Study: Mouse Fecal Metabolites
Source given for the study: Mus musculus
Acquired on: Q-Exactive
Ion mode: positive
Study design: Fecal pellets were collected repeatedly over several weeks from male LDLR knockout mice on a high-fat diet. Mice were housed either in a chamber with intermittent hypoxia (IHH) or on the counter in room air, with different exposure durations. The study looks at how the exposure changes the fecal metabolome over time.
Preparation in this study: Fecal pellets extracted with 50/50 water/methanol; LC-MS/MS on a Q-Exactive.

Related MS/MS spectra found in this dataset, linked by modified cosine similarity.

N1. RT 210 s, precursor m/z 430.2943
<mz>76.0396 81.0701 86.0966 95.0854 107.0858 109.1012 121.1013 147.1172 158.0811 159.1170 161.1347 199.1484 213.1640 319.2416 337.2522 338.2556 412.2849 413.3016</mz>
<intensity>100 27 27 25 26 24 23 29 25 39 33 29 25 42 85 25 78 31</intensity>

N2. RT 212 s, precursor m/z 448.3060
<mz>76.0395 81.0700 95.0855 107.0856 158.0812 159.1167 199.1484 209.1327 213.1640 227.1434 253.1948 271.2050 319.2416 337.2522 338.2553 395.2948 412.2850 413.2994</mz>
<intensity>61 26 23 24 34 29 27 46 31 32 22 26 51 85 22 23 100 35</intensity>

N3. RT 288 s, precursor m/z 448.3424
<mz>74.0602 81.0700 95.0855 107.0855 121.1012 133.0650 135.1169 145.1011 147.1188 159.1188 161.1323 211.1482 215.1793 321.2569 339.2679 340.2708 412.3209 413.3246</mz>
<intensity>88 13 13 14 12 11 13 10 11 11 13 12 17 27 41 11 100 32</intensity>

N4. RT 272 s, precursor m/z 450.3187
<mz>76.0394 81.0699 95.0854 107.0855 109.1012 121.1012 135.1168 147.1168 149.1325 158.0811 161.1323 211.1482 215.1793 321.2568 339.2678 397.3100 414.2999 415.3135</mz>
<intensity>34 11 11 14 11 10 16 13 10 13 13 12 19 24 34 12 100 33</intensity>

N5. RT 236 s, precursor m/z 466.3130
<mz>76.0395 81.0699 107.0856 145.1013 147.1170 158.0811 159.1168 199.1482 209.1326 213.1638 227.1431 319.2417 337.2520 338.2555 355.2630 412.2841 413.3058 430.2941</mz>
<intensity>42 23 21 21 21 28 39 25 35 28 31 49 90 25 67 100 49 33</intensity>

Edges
N5 - N1: 36.0186 (+H4O2)
N2 - N1: 18.0117 (+H2O)
N4 - N2: 2.0127 (+H2)
N4 - N3: 1.9763 (+O -CH2)

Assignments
N5: [M+H]+ of C26H43NO6. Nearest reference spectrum glycocholic acid, C(CC(=O)NCC(=O)O)C(C)C1CCC2C3C(O)CC4CC(O)CCC4(C)C3CC(O)C12C; the fit is partial, so an isomer is as likely.
N1: Fragment formulas: 412.2849 C26H38NO3+, 337.2522 C24H33O+, 76.0396 C2H6NO2+. Composition C26H40NO4+; not identified further. Class: Steroids and steroid derivatives. (p = 1.00)
N2: Composition C26H42NO5+; not identified further.
N4: [M+H]+ of Glycoursodeoxycholic acid (C26H43NO5); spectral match. CC(CCC(=O)NCC(=O)O)C1CCC2C3C(O)CC4CC(O)CCC4(C)C3CCC12C The isomer glycodeoxycholic acid (CC(CCC(=O)NCC(=O)O)C1CCC2C3CCC4CC(O)CCC4(C)C3CC(O)C12C) fits about as well.
N3: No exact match. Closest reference: Ser-DCA, CC(CCC(=O)NC(CO)C(=O)O)C1CCC2C3CCC4CC(O)CCC4(C)C3CC(O)C12C ([M+H]+ 480.3320), shifted by -31.9898 (-O2). (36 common, 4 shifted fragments) That gives C27H45NO4 ([M+H]+). Most simply two oxygens fewer, position undetermined.
